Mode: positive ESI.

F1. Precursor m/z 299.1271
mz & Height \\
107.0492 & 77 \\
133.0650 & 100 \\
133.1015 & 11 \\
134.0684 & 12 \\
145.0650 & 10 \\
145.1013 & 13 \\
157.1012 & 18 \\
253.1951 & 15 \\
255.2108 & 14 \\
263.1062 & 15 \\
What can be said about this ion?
[M+H]+ of C18H18O4. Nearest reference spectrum Enterolactone, O=C1OCC(Cc2cccc(O)c2)C1Cc1cccc(O)c1; the fit is partial, so an isomer is as likely. Retention time: 3.8 min.
Fragment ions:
m/z 263.1062 C18H15O2+ (2 H2O lost)
m/z 145.0650 C10H9O+
m/z 133.0650 C9H9O+
m/z 107.0492 C7H7O+

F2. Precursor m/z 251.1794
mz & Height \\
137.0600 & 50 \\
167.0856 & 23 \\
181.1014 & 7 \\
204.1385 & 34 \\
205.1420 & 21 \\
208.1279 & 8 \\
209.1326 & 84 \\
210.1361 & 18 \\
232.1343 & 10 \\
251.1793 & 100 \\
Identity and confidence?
No confident match or formula. Retention time: 3.6 min.

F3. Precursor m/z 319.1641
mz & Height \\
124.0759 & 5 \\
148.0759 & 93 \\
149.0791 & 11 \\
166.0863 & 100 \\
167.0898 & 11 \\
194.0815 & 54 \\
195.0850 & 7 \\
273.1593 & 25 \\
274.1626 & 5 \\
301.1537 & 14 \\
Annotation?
Likely formula C17H22N2O4 ([M+H]+, ion C17H23N2O4+). Retention time: 3.0 min.
Fragment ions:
m/z 301.1537 C17H21N2O3+ (H2O lost)
m/z 273.1593 C16H21N2O2+ (CH2O2 lost)
m/z 194.0815 C10H12NO3+
m/z 166.0863 C9H12NO2+
m/z 148.0759 C9H10NO+
m/z 124.0759 C7H10NO+

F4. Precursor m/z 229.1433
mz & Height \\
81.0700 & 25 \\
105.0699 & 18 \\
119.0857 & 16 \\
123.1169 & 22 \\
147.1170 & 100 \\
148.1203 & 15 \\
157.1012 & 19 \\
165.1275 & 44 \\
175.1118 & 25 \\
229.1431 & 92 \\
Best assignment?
The ion is C12H21O4+. Retention time: 2.9 min.
Fragment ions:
m/z 229.1431 precursor
m/z 175.1118 C12H15O+ (3 H2O lost)
m/z 165.1275 C11H17O+ (CH2O2 + H2O lost)
m/z 157.1012 C12H13+ (H8O4 lost)
m/z 147.1170 C11H15+ (CH6O4 lost)
m/z 123.1169 C9H15+
m/z 119.0857 C9H11+
m/z 105.0699 C8H9+
m/z 81.0700 C6H9+

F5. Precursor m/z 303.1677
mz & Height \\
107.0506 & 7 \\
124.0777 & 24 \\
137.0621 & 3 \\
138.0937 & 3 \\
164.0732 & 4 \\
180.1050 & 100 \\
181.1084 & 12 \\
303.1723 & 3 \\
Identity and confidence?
No annotation. Retention time: 3.7 min.

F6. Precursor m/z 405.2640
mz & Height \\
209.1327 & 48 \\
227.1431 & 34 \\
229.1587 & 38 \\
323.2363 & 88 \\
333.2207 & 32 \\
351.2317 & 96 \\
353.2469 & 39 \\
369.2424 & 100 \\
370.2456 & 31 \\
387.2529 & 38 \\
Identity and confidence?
Likely formula C24H36O5 ([M+H]+, ion C24H37O5+). Likely class: Steroids and steroid derivatives. Retention time: 3.9 min.
Fragment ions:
m/z 387.2529 C24H35O4+ (H2O lost)
m/z 369.2424 C24H33O3+ (2 H2O lost)
m/z 351.2317 C24H31O2+ (3 H2O lost)
m/z 333.2207 C24H29O+ (H8O4 lost)
m/z 323.2363 C23H31O+ (CH6O4 lost)
m/z 229.1587 C16H21O+
m/z 227.1431 C16H19O+
m/z 209.1327 C16H17+
Possible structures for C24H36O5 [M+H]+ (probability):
7beta-hydroxy-3,12-dioxo-5beta-cholan-24-oate, CC(CCC(=O)O)C1CCC2C3C(O)CC4CC(=O)CCC4(C)C3CC(=O)C12C, p=10%
not listed, p=90%

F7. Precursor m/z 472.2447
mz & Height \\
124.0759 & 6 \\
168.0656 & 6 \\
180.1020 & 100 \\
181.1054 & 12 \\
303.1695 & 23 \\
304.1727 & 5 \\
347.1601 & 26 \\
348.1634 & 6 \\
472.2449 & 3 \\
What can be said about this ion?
Unassigned. Retention time: 3.3 min.

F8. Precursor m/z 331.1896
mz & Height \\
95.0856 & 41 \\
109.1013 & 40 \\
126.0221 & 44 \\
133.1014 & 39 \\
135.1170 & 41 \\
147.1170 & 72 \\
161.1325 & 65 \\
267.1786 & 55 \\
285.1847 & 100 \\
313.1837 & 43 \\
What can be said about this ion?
The ion is C20H27O4+. Retention time: 3.8 min.
Fragment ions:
m/z 285.1847 C19H25O2+ (CH2O2 lost)
m/z 161.1325 C12H17+
m/z 147.1170 C11H15+
m/z 135.1170 C10H15+
m/z 133.1014 C10H13+
m/z 109.1013 C8H13+
m/z 95.0856 C7H11+

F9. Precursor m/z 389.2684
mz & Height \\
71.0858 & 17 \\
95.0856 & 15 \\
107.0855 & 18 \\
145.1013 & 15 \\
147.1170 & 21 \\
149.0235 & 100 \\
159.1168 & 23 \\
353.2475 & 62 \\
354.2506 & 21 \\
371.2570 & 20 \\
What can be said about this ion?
The ion is C24H37O4+. Retention time: 3.1 min.
Fragment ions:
m/z 371.2570 C24H35O3+ (H2O lost)
m/z 353.2475 C24H33O2+ (2 H2O lost)
m/z 159.1168 C12H15+
m/z 149.0235 C8H5O3+
m/z 147.1170 C11H15+
m/z 145.1013 C11H13+
m/z 107.0855 C8H11+
m/z 95.0856 C7H11+
m/z 71.0858 C5H11+

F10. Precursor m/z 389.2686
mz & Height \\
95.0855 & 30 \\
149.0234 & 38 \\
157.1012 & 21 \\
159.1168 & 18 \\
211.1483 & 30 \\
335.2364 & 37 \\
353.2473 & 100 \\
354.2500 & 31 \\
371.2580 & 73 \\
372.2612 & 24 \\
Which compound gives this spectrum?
The ion is C24H37O4+. Likely class: Steroids and steroid derivatives. Retention time: 3.5 min.
Fragment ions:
m/z 371.2580 C24H35O3+ (H2O lost)
m/z 353.2473 C24H33O2+ (2 H2O lost)
m/z 335.2364 C24H31O+ (3 H2O lost)
m/z 211.1483 C16H19+
m/z 159.1168 C12H15+
m/z 157.1012 C12H13+
m/z 149.0234 C8H5O3+
m/z 95.0855 C7H11+

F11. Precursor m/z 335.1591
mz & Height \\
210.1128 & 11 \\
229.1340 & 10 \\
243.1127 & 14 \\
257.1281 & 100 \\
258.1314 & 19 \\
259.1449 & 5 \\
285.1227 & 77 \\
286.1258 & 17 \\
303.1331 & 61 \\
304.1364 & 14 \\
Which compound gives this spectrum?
Likely formula C17H22N2O5 ([M+H]+, ion C17H23N2O5+). Retention time: 3.1 min.
Fragment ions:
m/z 303.1331 C16H19N2O4+ (CH4O lost)
m/z 285.1227 C16H17N2O3+ (CH6O2 lost)
m/z 259.1449 C15H19N2O2+ (C2H4O3 lost)
m/z 257.1281 C15H17N2O2+ (C2H6O3 lost)
m/z 243.1127 C14H15N2O2+ (C3H8O3 lost)
m/z 229.1340 C14H17N2O+
m/z 210.1128 C11H16NO3+

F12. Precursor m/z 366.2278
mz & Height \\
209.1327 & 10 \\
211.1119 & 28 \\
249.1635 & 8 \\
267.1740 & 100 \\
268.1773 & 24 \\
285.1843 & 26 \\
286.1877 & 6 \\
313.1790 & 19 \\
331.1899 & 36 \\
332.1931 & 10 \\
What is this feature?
Likely formula C20H28O5 ([M+NH4]+, ion C20H32NO5+). Likely class: Prenol lipids. Retention time: 3.3 min.
Fragment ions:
m/z 331.1899 C20H27O4+ (H2O + NH3 lost)
m/z 313.1790 C20H25O3+ (2 H2O + NH3 lost)
m/z 285.1843 C19H25O2+ (CH7NO3 lost)
m/z 267.1740 C19H23O+ (CH9NO4 lost)
m/z 249.1635 C19H21+

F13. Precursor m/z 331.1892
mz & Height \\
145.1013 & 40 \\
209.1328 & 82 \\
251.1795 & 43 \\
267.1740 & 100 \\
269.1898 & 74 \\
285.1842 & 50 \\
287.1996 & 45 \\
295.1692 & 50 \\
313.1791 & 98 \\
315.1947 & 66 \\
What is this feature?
Not annotated. Retention time: 2.9 min.

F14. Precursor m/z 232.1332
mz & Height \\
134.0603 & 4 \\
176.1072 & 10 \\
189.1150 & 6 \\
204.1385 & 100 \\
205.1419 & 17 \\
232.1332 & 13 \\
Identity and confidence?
The ion is C14H18NO2+. Retention time: 3.7 min.
Fragment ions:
m/z 232.1332 precursor
m/z 204.1385 C13H18NO+ (CO lost)
m/z 176.1072 C11H14NO+ (C3H4O lost)

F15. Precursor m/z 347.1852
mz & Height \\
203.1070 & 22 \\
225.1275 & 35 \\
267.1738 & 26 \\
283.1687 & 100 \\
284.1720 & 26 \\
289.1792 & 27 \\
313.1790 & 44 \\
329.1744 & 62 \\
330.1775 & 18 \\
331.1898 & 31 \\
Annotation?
The ion is C20H27O5+. Retention time: 2.9 min.
Fragment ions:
m/z 329.1744 C20H25O4+ (H2O lost)
m/z 289.1792 C18H25O3+ (C2H2O2 lost)
m/z 283.1687 C19H23O2+ (CH2O2 + H2O lost)
m/z 267.1738 C19H23O+ (CH4O4 lost)
m/z 225.1275 C16H17O+
m/z 203.1070 C13H15O2+

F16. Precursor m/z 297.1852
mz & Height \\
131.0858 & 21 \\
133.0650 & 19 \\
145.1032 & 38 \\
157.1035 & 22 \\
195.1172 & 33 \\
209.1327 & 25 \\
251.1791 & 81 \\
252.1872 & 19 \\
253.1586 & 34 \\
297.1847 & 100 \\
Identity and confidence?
The ion is C20H25O2+. Retention time: 3.2 min.
Fragment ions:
m/z 297.1847 precursor
m/z 253.1586 C18H21O+ (C2H4O lost)
m/z 252.1872 C19H24+•
m/z 251.1791 C19H23+ (CH2O2 lost)
m/z 209.1327 C16H17+ (C4H8O2 lost)
m/z 195.1172 C15H15+
m/z 133.0650 C9H9O+
m/z 131.0858 C10H11+

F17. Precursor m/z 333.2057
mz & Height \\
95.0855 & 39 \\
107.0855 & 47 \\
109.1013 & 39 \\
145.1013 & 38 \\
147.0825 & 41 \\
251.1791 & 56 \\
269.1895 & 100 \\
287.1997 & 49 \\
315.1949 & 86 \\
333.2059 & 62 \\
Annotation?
Likely formula C20H28O4 ([M+H]+, ion C20H29O4+). Retention time: 3.3 min.
Fragment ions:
m/z 333.2059 precursor
m/z 315.1949 C20H27O3+ (H2O lost)
m/z 287.1997 C19H27O2+ (CH2O2 lost)
m/z 269.1895 C19H25O+ (CH2O2 + H2O lost)
m/z 251.1791 C19H23+ (CH6O4 lost)
m/z 145.1013 C11H13+
m/z 109.1013 C8H13+
m/z 107.0855 C8H11+
m/z 95.0855 C7H11+

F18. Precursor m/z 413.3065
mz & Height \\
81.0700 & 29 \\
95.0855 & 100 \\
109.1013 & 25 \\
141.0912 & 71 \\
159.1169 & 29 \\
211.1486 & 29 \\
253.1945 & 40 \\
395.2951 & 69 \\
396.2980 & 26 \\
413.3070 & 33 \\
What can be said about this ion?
The ion is C27H41O3+. Likely class: Steroids and steroid derivatives. Retention time: 3.6 min.
Fragment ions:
m/z 413.3070 precursor
m/z 395.2951 C27H39O2+ (H2O lost)
m/z 253.1945 C19H25+
m/z 211.1486 C16H19+
m/z 159.1169 C12H15+
m/z 141.0912 C8H13O2+
m/z 109.1013 C8H13+
m/z 95.0855 C7H11+
m/z 81.0700 C6H9+

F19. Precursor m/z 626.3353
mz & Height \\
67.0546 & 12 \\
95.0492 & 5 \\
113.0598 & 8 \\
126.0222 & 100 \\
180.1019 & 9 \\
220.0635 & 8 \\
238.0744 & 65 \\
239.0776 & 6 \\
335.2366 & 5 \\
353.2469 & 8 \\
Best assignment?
Unknown. Retention time: 3.9 min.

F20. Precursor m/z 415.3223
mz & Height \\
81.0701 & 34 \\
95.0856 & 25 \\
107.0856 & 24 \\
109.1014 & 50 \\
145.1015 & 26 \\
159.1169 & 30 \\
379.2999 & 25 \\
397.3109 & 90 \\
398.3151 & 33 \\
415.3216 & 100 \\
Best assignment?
The ion is C27H43O3+. Likely class: Steroids and steroid derivatives. Retention time: 3.8 min.
Fragment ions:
m/z 415.3216 precursor
m/z 397.3109 C27H41O2+ (H2O lost)
m/z 379.2999 C27H39O+ (2 H2O lost)
m/z 159.1169 C12H15+
m/z 145.1015 C11H13+
m/z 109.1014 C8H13+
m/z 107.0856 C8H11+
m/z 95.0856 C7H11+
m/z 81.0701 C6H9+

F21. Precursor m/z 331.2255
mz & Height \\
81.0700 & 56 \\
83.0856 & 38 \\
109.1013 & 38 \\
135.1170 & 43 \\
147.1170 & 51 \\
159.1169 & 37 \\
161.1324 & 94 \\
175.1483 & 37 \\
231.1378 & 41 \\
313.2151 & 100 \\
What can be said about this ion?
Unassigned. Retention time: 3.6 min.

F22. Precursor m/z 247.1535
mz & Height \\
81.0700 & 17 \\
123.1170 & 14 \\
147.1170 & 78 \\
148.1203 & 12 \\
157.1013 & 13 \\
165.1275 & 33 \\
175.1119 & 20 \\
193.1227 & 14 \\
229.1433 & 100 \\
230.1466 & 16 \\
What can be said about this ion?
Likely formula C12H22O5 ([M+H]+, ion C12H23O5+). Retention time: 2.9 min.
Fragment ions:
m/z 229.1433 C12H21O4+ (H2O lost)
m/z 193.1227 C12H17O2+ (3 H2O lost)
m/z 175.1119 C12H15O+ (H8O4 lost)
m/z 165.1275 C11H17O+ (CH6O4 lost)
m/z 157.1013 C12H13+ (H10O5 lost)
m/z 147.1170 C11H15+
m/z 123.1170 C9H15+
m/z 81.0700 C6H9+
Possible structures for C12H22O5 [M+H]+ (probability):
3-hydroxydodecanedioic acid, O=C(O)CCCCCCCCC(O)CC(=O)O, p=43%
6-hydroxydodecanedioic acid, O=C(O)CCCCCC(O)CCCCC(=O)O, p=8%
5-hydroxydodecanedioic acid, O=C(O)CCCCCCC(O)CCCC(=O)O, p=5%
not listed, p=44%

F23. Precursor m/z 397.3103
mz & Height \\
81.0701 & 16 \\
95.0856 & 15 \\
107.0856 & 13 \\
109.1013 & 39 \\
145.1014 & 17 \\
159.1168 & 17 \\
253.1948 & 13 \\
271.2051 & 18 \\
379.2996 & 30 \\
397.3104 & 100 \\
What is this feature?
The ion is C27H41O2+. Likely class: Steroids and steroid derivatives. Retention time: 3.8 min.
Fragment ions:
m/z 397.3104 precursor
m/z 379.2996 C27H39O+ (H2O lost)
m/z 271.2051 C19H27O+
m/z 253.1948 C19H25+
m/z 159.1168 C12H15+
m/z 145.1014 C11H13+
m/z 109.1013 C8H13+
m/z 107.0856 C8H11+
m/z 95.0856 C7H11+
m/z 81.0701 C6H9+

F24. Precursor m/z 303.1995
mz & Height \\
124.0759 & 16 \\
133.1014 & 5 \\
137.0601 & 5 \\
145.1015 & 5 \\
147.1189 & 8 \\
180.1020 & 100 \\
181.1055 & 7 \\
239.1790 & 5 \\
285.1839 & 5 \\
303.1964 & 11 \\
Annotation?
Unknown. Retention time: 3.5 min.

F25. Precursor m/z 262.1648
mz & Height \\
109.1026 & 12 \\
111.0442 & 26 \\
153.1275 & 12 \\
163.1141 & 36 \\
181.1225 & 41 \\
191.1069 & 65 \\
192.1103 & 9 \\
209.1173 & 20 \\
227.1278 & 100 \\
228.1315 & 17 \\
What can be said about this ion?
Likely formula C12H20O5 ([M+NH4]+, ion C12H24NO5+). Retention time: 3.1 min.
Fragment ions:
m/z 227.1278 C12H19O4+ (H2O + NH3 lost)
m/z 209.1173 C12H17O3+ (2 H2O + NH3 lost)
m/z 191.1069 C12H15O2+ (H9NO3 lost)
m/z 181.1225 C11H17O2+ (CH7NO3 lost)
m/z 153.1275 C10H17O+
m/z 111.0442 C6H7O2+
Possible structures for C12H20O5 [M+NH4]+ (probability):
4-Oxododecanedioic acid, O=C(O)CCCCCCCC(=O)CCC(=O)O, p=30%
6-Oxododecanedioic acid, O=C(O)CCCCCC(=O)CCCCC(=O)O, p=4%
not listed, p=66%

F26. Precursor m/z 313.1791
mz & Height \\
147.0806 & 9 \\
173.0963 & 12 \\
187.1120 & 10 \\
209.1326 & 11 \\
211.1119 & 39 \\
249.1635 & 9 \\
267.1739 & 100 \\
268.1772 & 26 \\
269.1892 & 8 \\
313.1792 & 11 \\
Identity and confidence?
The ion is C20H25O3+. Retention time: 3.3 min.
Fragment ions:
m/z 313.1792 precursor
m/z 269.1892 C19H25O+ (CO2 lost)
m/z 267.1739 C19H23O+ (CH2O2 lost)
m/z 249.1635 C19H21+ (CH2O2 + H2O lost)
m/z 211.1119 C15H15O+
m/z 209.1326 C16H17+
m/z 187.1120 C13H15O+
m/z 173.0963 C12H13O+
m/z 147.0806 C10H11O+

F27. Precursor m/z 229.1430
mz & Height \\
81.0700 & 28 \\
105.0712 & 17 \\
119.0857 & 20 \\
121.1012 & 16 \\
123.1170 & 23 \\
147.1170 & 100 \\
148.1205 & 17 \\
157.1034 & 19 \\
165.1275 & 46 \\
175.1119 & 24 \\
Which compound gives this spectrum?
No annotation. Retention time: 3.6 min.

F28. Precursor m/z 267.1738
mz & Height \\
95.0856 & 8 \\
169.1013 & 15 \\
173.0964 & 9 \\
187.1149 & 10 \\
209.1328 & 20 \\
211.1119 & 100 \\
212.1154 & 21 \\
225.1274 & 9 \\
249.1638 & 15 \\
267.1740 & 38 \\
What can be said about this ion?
The ion is C19H23O+. Retention time: 3.4 min.
Fragment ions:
m/z 267.1740 precursor
m/z 249.1638 C19H21+ (H2O lost)
m/z 225.1274 C16H17O+ (C3H6 lost)
m/z 211.1119 C15H15O+ (C4H8 lost)
m/z 209.1328 C16H17+ (C3H6O lost)
m/z 173.0964 C12H13O+ (C7H10 lost)
m/z 169.1013 C13H13+ (C6H10O lost)
m/z 95.0856 C7H11+

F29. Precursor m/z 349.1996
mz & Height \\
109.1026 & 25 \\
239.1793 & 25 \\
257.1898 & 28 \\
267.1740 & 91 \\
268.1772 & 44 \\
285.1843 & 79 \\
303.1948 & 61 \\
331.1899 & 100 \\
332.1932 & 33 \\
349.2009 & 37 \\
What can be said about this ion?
Likely formula C20H28O5 ([M+H]+, ion C20H29O5+). Likely class: Prenol lipids. Retention time: 3.3 min.
Fragment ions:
m/z 349.2009 precursor
m/z 331.1899 C20H27O4+ (H2O lost)
m/z 303.1948 C19H27O3+ (CH2O2 lost)
m/z 285.1843 C19H25O2+ (CH2O2 + H2O lost)
m/z 267.1740 C19H23O+ (CH6O4 lost)
m/z 257.1898 C18H25O+ (C2H4O4 lost)
m/z 239.1793 C18H23+

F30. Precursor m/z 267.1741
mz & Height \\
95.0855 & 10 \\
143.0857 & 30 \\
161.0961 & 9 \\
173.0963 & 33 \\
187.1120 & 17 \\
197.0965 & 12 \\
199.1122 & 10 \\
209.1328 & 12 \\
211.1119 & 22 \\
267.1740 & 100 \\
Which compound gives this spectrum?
The ion is C19H23O+. Retention time: 2.8 min.
Fragment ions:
m/z 267.1740 precursor
m/z 211.1119 C15H15O+ (C4H8 lost)
m/z 209.1328 C16H17+ (C3H6O lost)
m/z 199.1122 C14H15O+ (C5H8 lost)
m/z 197.0965 C14H13O+ (C5H10 lost)
m/z 187.1120 C13H15O+ (C6H8 lost)
m/z 173.0963 C12H13O+ (C7H10 lost)
m/z 161.0961 C11H13O+
m/z 143.0857 C11H11+
m/z 95.0855 C7H11+

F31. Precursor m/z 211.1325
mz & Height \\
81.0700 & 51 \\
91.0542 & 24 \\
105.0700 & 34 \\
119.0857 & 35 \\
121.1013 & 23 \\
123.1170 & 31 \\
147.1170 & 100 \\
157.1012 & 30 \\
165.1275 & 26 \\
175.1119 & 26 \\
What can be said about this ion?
The ion is C12H19O3+. May be an in-source fragment. Retention time: 2.9 min.
Fragment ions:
m/z 175.1119 C12H15O+ (2 H2O lost)
m/z 165.1275 C11H17O+ (CH2O2 lost)
m/z 157.1012 C12H13+ (3 H2O lost)
m/z 147.1170 C11H15+ (CH2O2 + H2O lost)
m/z 123.1170 C9H15+ (C3H4O3 lost)
m/z 121.1013 C9H13+ (C3H6O3 lost)
m/z 119.0857 C9H11+ (C3H8O3 lost)
m/z 105.0700 C8H9+
m/z 91.0542 C7H7+
m/z 81.0700 C6H9+

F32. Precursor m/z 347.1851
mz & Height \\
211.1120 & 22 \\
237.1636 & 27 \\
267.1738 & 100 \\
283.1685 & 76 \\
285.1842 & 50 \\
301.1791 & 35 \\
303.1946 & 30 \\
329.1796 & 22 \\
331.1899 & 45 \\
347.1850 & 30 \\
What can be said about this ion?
The ion is C20H27O5+. Retention time: 3.5 min.
Fragment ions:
m/z 347.1850 precursor
m/z 303.1946 C19H27O3+ (CO2 lost)
m/z 301.1791 C19H25O3+ (CH2O2 lost)
m/z 285.1842 C19H25O2+ (CH2O3 lost)
m/z 283.1685 C19H23O2+ (CH2O2 + H2O lost)
m/z 267.1738 C19H23O+ (CH4O4 lost)
m/z 237.1636 C18H21+
m/z 211.1120 C15H15O+

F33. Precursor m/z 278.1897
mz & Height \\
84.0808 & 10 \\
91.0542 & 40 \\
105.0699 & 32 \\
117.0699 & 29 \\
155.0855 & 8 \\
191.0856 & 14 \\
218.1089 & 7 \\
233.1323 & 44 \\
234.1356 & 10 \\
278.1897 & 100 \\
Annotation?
[M+H]+ of Amitriptyline (C20H23N); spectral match. CN(C)CCC=C1c2ccccc2CCc2ccccc21. Class: Benzenoids > Dibenzocycloheptenes. Retention time: 3.8 min.
Fragment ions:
m/z 278.1897 precursor
m/z 233.1323 C18H17+ (C2H7N lost)
m/z 218.1089 C17H14+•
m/z 191.0856 C15H11+ (C5H13N lost)
m/z 155.0855 C12H11+
m/z 117.0699 C9H9+
m/z 105.0699 C8H9+
m/z 91.0542 C7H7+ benzyl/tropylium
m/z 84.0808 C5H10N+

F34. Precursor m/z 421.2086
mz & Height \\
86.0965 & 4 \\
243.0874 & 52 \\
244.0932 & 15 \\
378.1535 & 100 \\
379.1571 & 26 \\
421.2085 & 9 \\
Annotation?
No annotation. Retention time: 3.1 min.

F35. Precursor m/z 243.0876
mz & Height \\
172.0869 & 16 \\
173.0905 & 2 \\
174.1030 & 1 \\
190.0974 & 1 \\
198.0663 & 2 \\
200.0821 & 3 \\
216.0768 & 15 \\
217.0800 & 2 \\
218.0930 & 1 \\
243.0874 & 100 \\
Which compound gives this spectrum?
Level 2: lumichrome | C12H10N4O2 | [M+H]+ | Cc1cc2nc3nc(O)nc(O)c3nc2cc1C Regioisomers cannot be ruled out by MS2. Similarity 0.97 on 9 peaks. Retention time: 2.8 min.
Fragment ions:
m/z 243.0874 precursor
m/z 216.0768 C11H10N3O2+ (HCN lost)
m/z 200.0821 C11H10N3O+ (HNCO lost)
m/z 198.0663 C11H8N3O+ (CH3NO lost)
m/z 172.0869 C10H10N3+ (C2HNO2 lost)

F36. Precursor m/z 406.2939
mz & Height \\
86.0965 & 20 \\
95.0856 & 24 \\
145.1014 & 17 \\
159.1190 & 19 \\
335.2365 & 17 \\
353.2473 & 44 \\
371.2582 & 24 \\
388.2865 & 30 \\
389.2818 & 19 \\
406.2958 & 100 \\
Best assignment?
The ion is C24H40NO4+. Likely class: Steroids and steroid derivatives. Retention time: 3.3 min.
Fragment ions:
m/z 406.2958 precursor
m/z 388.2865 C24H38NO3+ (H2O lost)
m/z 371.2582 C24H35O3+ (H2O + NH3 lost)
m/z 353.2473 C24H33O2+ (2 H2O + NH3 lost)
m/z 335.2365 C24H31O+ (H9NO3 lost)
m/z 145.1014 C11H13+
m/z 95.0856 C7H11+
m/z 86.0965 C5H12N+

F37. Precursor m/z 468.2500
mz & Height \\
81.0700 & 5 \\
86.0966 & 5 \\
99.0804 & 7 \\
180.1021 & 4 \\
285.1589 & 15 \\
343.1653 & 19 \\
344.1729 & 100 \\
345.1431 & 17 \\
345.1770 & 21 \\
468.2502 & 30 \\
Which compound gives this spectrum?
No annotation. Retention time: 3.1 min.

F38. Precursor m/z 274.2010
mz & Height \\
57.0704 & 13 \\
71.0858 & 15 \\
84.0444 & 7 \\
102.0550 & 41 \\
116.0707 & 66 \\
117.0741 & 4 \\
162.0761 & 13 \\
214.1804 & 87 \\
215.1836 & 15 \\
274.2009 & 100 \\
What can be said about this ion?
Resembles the [M+H]+ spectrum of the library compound (CCCCCCCCNC(CC(=O)O)C(=O)O, m/z 246.1700); the precursor differs by +C2H4. Likely C14H27NO4, observed as [M+H]+. The formula is firmer than the structure. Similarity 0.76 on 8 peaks. Retention time: 2.8 min.
Fragment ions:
m/z 274.2009 precursor
m/z 214.1804 C12H24NO2+ (C2H4O2 lost)
m/z 162.0761 C6H12NO4+
m/z 116.0707 C5H10NO2+
m/z 102.0550 C4H8NO2+
m/z 84.0444 C4H6NO+
m/z 71.0858 C5H11+
m/z 57.0704 C4H9+

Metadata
Organism: Mus musculus
Mass spectrometer: Q-Exactive
Preparation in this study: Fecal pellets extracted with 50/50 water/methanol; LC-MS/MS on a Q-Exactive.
Run details: setting: In chamber; dose: 8 weeks; extract: 50/50 water/methanol; material: feces; genotype: LDLR knockout; treatment: intermittent hypoxia (IHH); medium: high-fat diet; time: collection 4; latitude and longitude as deposited: 32.84 N, 117.26 W; cage: 2
Project: Mouse Fecal Metabolites
